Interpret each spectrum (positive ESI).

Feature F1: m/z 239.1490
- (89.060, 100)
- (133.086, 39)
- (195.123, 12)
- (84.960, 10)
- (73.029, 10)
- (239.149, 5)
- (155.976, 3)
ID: Main product ions: 133.086 C6H13O3+, 89.060 C4H9O2+. Ion formula C10H23O6+; adduct and structure open. Class: Organooxygen compounds. May be an in-source fragment. Confidence 1.00. RT = 0.1 min

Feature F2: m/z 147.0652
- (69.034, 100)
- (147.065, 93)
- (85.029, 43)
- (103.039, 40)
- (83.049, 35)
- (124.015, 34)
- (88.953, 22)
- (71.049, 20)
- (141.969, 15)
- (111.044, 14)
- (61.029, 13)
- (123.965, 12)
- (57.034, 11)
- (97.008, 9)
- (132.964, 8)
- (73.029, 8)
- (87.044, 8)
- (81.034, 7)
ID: Peaks explained: 103.039 C4H7O3+, 85.029 C4H5O2+, 69.034 C4H5O+. Ion formula C6H11O4+; adduct and structure open. Confidence 1.00. RT = 0.2 min

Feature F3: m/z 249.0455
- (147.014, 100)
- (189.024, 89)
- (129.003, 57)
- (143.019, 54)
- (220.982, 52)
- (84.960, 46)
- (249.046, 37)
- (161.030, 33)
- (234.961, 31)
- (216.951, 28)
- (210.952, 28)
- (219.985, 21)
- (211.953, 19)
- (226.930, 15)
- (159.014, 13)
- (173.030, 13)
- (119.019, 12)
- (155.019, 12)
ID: Not annotated. RT = 0.3 min

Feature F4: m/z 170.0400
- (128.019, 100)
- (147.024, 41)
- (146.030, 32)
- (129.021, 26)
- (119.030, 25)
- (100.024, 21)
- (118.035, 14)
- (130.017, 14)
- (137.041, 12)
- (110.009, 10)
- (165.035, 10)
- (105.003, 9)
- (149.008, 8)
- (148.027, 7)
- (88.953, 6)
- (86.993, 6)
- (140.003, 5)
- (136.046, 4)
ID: Not annotated. RT = 0.3 min

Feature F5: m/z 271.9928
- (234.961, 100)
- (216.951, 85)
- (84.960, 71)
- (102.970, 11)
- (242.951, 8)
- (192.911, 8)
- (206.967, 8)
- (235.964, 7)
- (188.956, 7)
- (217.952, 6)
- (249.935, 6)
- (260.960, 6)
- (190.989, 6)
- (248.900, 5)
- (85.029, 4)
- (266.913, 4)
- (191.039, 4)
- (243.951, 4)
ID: Unassigned. RT = 0.3 min

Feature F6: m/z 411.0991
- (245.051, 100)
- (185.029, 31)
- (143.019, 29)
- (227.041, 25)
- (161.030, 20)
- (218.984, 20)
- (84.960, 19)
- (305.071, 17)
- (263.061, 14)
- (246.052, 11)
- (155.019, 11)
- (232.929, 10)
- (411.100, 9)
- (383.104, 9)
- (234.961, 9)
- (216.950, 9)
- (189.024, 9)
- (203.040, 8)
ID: Not annotated. RT = 0.3 min

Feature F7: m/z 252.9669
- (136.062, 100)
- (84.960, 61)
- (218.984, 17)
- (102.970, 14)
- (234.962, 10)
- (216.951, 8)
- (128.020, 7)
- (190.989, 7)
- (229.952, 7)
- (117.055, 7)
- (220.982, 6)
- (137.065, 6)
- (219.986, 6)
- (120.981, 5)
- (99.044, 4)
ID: Unassigned. RT = 0.4 min

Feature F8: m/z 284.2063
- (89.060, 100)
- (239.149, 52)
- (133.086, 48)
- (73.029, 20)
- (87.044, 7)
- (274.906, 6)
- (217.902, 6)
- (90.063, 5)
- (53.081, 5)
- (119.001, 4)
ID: Peaks explained: 239.149 C10H23O6+, 89.060 C4H9O2+. Ion C12H30NO6+, likely [M+NH4]+ of C12H26O6; structure open. Class: Organooxygen compounds. Confidence 0.90. RT = 0.5 min.
Ranked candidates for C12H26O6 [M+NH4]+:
3,6,9,12,15-Pentaoxaheptadecan-1-ol, CCOCCOCCOCCOCCOCCO 54%
something else 46%

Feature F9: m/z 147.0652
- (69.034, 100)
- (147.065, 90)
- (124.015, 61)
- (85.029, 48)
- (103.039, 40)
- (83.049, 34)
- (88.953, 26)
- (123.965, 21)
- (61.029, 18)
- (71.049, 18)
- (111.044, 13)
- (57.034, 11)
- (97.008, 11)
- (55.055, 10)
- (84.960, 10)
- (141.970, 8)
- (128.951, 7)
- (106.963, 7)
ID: Peaks explained: 103.039 C4H7O3+, 85.029 C4H5O2+, 83.049 C5H7O+, 71.049 C4H7O+, 69.034 C4H5O+, 61.029 C2H5O2+. Ion formula C6H11O4+; adduct and structure open. May be an in-source fragment. Confidence 1.00. RT = 0.6 min

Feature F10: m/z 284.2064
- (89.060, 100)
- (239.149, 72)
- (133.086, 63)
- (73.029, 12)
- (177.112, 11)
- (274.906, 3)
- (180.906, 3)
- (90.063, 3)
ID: Peaks explained: 239.149 C10H23O6+, 133.086 C6H13O3+, 89.060 C4H9O2+. Ion C12H30NO6+, likely [M+NH4]+ of C12H26O6; structure open. Class: Organooxygen compounds. Confidence 0.92. RT = 0.7 min.
Ranked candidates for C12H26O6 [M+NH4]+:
3,6,9,12,15-Pentaoxaheptadecan-1-ol, CCOCCOCCOCCOCCOCCO 54%
something else 46%

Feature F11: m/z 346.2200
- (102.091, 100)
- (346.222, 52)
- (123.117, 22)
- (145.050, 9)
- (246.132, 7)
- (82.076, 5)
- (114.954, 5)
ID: Fragment formulas: 145.050 C6H9O4+, 123.117 C9H15+, 102.091 C5H12NO+. Ion C17H32NO6+, likely [M+H]+ of C17H31NO6; structure open. Confidence 0.97. RT = 0.9 min.
Ranked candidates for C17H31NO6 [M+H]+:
CC1(C)CC(OC(=O)CCC(=O)OCCO)CC(C)(C)N1CCO (in silico) 16%
CC1(C)CC(OCCOC(=O)CCC(=O)O)CC(C)(C)N1CCO (in silico) 5%
something else 79%

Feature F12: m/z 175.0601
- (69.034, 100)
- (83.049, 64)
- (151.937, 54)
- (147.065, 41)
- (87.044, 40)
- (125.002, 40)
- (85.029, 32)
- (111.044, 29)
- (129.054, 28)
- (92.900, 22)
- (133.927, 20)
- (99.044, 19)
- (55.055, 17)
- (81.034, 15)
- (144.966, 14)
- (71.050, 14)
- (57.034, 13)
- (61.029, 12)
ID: Ion formula C7H11O5+; adduct and structure open. Confidence 0.99. RT = 0.9 min.
Ranked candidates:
O=COC1COC2C(O)COC12 as [M+H]+ 29%
O=COC(CO)C1OCC(O)C1O as [M+H-H2O]+ 6%
[2-(3,4-dihydroxyoxolan-2-yl)-2-hydroxyethyl] formate, O=COCC(O)C1OCC(O)C1O as [M+H-H2O]+ 3%
something else 62%

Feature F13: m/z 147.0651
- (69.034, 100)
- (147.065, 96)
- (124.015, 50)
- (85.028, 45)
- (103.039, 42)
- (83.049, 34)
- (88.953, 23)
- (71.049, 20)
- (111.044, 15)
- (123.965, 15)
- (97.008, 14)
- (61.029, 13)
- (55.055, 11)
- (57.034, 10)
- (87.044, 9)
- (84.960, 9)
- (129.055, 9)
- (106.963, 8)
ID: Peaks explained: 103.039 C4H7O3+, 85.028 C4H5O2+, 83.049 C5H7O+, 69.034 C4H5O+. Ion formula C6H11O4+; adduct and structure open. Confidence 1.00. RT = 1.0 min.
Ranked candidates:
Isosorbide, OC1COC2C(O)COC12 as [M+H]+ 21%
1,5-anhydro-glucitol, OCC1OCC(O)C(O)C1O as [M+H-H2O]+ 8%
Arabino-2-deoxyhexose, OCC1OC(O)CC(O)C1O as [M+H-H2O]+ 7%
2-[(1R)-1,2-dihydroxyethyl]oxolane-3,4-diol, OCC(O)C1OCC(O)C1O as [M+H-H2O]+ 5%
5-[(1R)-1,2-dihydroxyethyl]oxolane-2,4-diol, OCC(O)C1OC(O)CC1O as [M+H-H2O]+ 3%
something else 56%

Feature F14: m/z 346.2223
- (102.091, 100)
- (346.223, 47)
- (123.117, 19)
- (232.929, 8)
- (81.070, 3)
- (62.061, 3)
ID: Ion C17H32NO6+, likely [M+H]+ of C17H31NO6; structure open. Confidence 0.98. RT = 1.0 min.
Ranked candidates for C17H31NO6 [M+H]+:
CC1(C)CC(OC(=O)CCC(=O)OCCO)CC(C)(C)N1CCO (in silico) 16%
CC1(C)CC(OCCOC(=O)CCC(=O)O)CC(C)(C)N1CCO (in silico) 5%
something else 79%

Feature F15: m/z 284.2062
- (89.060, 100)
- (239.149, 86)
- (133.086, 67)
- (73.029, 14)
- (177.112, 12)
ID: Fragments: 239.149 C10H23O6+, 133.086 C6H13O3+, 89.060 C4H9O2+, 73.029 C3H5O2+. Ion C12H30NO6+, likely [M+NH4]+ of C12H26O6; structure open. Class: Organooxygen compounds. Confidence 0.92. RT = 1.1 min.
Ranked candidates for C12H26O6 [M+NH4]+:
3,6,9,12,15-Pentaoxaheptadecan-1-ol, CCOCCOCCOCCOCCOCCO 54%
something else 46%

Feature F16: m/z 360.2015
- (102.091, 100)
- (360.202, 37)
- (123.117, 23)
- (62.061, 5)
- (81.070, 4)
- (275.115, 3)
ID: Fragment formulas: 123.117 C9H15+, 102.091 C5H12NO+, 62.061 C2H8NO+. Ion C17H30NO7+, likely [M+H]+ of C17H29NO7; structure open. Confidence 0.91. RT = 1.1 min.
Ranked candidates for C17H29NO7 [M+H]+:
CC1(C)CC(OC(=O)CC(CC(=O)O)C(=O)O)CC(C)(C)N1CCO (in silico) 13%
something else 87%

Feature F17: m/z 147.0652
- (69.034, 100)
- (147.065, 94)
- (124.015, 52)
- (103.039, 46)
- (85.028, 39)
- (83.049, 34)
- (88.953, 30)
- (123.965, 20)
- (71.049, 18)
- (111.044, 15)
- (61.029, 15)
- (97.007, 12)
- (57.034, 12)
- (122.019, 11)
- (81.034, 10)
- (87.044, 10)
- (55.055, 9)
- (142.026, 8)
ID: Peaks explained: 111.044 C6H7O2+, 103.039 C4H7O3+, 85.028 C4H5O2+, 83.049 C5H7O+, 71.049 C4H7O+, 69.034 C4H5O+. Ion formula C6H11O4+; adduct and structure open. Confidence 1.00. RT = 1.2 min.
Ranked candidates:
Isosorbide, OC1COC2C(O)COC12 as [M+H]+ 21%
1,5-anhydro-glucitol, OCC1OCC(O)C(O)C1O as [M+H-H2O]+ 8%
Arabino-2-deoxyhexose, OCC1OC(O)CC(O)C1O as [M+H-H2O]+ 7%
2-[(1R)-1,2-dihydroxyethyl]oxolane-3,4-diol, OCC(O)C1OCC(O)C1O as [M+H-H2O]+ 5%
5-[(1R)-1,2-dihydroxyethyl]oxolane-2,4-diol, OCC(O)C1OC(O)CC1O as [M+H-H2O]+ 3%
something else 56%

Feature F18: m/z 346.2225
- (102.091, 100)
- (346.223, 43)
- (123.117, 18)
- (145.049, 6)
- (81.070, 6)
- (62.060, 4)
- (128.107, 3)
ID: Fragments: 123.117 C9H15+, 102.091 C5H12NO+. Ion C17H32NO6+, likely [M+H]+ of C17H31NO6; structure open. Confidence 0.99. RT = 1.2 min.
Ranked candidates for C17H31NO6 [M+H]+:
CC1(C)CC(OC(=O)CCC(=O)OCCO)CC(C)(C)N1CCO (in silico) 16%
CC1(C)CC(OCCOC(=O)CCC(=O)O)CC(C)(C)N1CCO (in silico) 5%
something else 79%

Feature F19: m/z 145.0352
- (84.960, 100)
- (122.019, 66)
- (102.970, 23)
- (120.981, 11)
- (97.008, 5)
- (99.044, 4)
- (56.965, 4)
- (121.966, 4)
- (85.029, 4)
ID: Unassigned. RT = 1.2 min

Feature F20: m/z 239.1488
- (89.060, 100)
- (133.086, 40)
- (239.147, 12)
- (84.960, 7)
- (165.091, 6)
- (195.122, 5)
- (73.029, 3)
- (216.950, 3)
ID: Assigned ions: 195.122 C8H19O5+, 133.086 C6H13O3+, 89.060 C4H9O2+. Ion formula C10H23O6+; adduct and structure open. Class: Organooxygen compounds. May be an in-source fragment. Confidence 1.00. RT = 1.2 min

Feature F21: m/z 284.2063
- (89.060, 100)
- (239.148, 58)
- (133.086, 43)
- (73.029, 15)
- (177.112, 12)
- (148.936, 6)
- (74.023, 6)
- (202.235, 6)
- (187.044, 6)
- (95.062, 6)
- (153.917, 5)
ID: Assigned ions: 239.148 C10H23O6+, 133.086 C6H13O3+, 89.060 C4H9O2+. Ion C12H30NO6+, likely [M+NH4]+ of C12H26O6; structure open. Class: Organooxygen compounds. Confidence 0.90. RT = 1.3 min.
Ranked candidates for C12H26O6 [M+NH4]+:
3,6,9,12,15-Pentaoxaheptadecan-1-ol, CCOCCOCCOCCOCCOCCO 54%
something else 46%

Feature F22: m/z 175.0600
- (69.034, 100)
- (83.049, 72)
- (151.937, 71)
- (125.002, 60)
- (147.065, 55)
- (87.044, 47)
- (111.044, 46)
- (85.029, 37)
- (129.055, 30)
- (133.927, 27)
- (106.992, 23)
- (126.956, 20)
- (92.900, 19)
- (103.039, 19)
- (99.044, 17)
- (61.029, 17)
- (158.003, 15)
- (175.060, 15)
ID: Fragment formulas: 83.049 C5H7O+, 69.034 C4H5O+. Ion formula C7H11O5+; adduct and structure open. Confidence 0.99. RT = 1.3 min.
Ranked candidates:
O=COC1COC2C(O)COC12 as [M+H]+ 29%
O=COC(CO)C1OCC(O)C1O as [M+H-H2O]+ 6%
[2-(3,4-dihydroxyoxolan-2-yl)-2-hydroxyethyl] formate, O=COCC(O)C1OCC(O)C1O as [M+H-H2O]+ 3%
something else 62%

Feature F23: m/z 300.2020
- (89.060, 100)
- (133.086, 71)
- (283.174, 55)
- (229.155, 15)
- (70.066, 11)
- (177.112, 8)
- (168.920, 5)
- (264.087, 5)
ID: Fragments: 133.086 C6H13O3+, 89.060 C4H9O2+. Best structure, with high confidence: Hexaethylene glycol, OCCOCCOCCOCCOCCOCCO (C12H26O7, [M+NH4]+). Class: Organooxygen compounds. Confidence 0.93. RT = 1.3 min.
Ranked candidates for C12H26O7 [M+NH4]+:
Hexaethylene glycol, OCCOCCOCCOCCOCCOCCO 93%
something else 7%

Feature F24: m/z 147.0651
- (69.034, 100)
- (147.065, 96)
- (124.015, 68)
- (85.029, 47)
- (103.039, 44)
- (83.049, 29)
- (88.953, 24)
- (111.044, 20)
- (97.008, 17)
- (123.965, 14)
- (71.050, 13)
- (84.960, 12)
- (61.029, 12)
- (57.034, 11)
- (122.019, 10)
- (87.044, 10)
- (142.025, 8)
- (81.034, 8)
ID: Main product ions: 111.044 C6H7O2+, 103.039 C4H7O3+, 85.029 C4H5O2+, 83.049 C5H7O+, 71.050 C4H7O+, 69.034 C4H5O+. Ion formula C6H11O4+; adduct and structure open. Confidence 1.00. RT = 1.4 min.
Ranked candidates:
Isosorbide, OC1COC2C(O)COC12 as [M+H]+ 21%
1,5-anhydro-glucitol, OCC1OCC(O)C(O)C1O as [M+H-H2O]+ 8%
Arabino-2-deoxyhexose, OCC1OC(O)CC(O)C1O as [M+H-H2O]+ 7%
2-[(1R)-1,2-dihydroxyethyl]oxolane-3,4-diol, OCC(O)C1OCC(O)C1O as [M+H-H2O]+ 5%
5-[(1R)-1,2-dihydroxyethyl]oxolane-2,4-diol, OCC(O)C1OC(O)CC1O as [M+H-H2O]+ 3%
something else 56%

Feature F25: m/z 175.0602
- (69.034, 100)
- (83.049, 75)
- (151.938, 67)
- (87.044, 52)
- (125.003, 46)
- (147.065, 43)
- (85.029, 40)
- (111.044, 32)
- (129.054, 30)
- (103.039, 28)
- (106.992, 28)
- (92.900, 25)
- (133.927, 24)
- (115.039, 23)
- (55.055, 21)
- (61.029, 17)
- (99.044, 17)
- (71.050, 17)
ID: Main product ions: 83.049 C5H7O+, 69.034 C4H5O+. Ion formula C7H11O5+; adduct and structure open. Confidence 0.99. RT = 1.5 min.
Ranked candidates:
O=COC1COC2C(O)COC12 as [M+H]+ 29%
O=COC(CO)C1OCC(O)C1O as [M+H-H2O]+ 6%
[2-(3,4-dihydroxyoxolan-2-yl)-2-hydroxyethyl] formate, O=COCC(O)C1OCC(O)C1O as [M+H-H2O]+ 3%
something else 62%

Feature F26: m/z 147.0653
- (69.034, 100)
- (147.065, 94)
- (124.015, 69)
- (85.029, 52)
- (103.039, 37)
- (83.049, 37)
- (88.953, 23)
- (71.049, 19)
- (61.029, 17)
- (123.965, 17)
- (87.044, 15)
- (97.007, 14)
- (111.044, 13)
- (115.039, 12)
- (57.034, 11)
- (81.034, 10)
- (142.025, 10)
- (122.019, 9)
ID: Main product ions: 103.039 C4H7O3+, 85.029 C4H5O2+, 83.049 C5H7O+, 69.034 C4H5O+. Ion formula C6H11O4+; adduct and structure open. Confidence 1.00. RT = 1.6 min

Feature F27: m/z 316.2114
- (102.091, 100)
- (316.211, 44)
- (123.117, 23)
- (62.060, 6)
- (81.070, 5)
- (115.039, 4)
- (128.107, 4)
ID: Fragments: 123.117 C9H15+, 115.039 C5H7O3+, 102.091 C5H12NO+, 81.070 C6H9+, 62.060 C2H8NO+. Ion C16H30NO5+, likely [M+H]+ of C16H29NO5; structure open. Class: Fatty Acyls. Confidence 0.92. RT = 1.6 min.
Ranked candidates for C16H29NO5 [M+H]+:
COC(=O)CCC(=O)OCCN1C(C)(C)CC(O)CC1(C)C 11%
CC1(C)CC(OC(=O)CCCC(=O)O)CC(C)(C)N1CCO (in silico) 3%
COC(=O)CCC(=O)OC1CC(C)(C)N(CCO)C(C)(C)C1 (in silico) 3%
something else 83%

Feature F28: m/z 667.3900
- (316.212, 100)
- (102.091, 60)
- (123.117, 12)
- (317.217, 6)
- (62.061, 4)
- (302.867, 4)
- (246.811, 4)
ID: Not annotated. RT = 1.7 min

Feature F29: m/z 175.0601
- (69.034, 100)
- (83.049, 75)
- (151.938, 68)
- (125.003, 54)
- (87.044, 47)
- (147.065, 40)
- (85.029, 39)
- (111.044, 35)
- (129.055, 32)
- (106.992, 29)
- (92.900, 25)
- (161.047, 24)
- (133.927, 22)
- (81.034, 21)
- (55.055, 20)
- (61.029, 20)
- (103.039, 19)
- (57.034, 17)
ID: Peaks explained: 87.044 C4H7O2+, 83.049 C5H7O+, 69.034 C4H5O+. Ion formula C7H11O5+; adduct and structure open. Confidence 0.99. RT = 1.7 min.
Ranked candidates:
O=COC1COC2C(O)COC12 as [M+H]+ 29%
O=COC(CO)C1OCC(O)C1O as [M+H-H2O]+ 6%
[2-(3,4-dihydroxyoxolan-2-yl)-2-hydroxyethyl] formate, O=COCC(O)C1OCC(O)C1O as [M+H-H2O]+ 3%
something else 62%

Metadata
Source given for the study: environmental samples
Mass spectrometer: Q Exactive
Preparation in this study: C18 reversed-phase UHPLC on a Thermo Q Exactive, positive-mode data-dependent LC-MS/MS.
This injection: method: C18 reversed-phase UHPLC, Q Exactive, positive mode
Title: EMP 500 Metabolomics
Keywords: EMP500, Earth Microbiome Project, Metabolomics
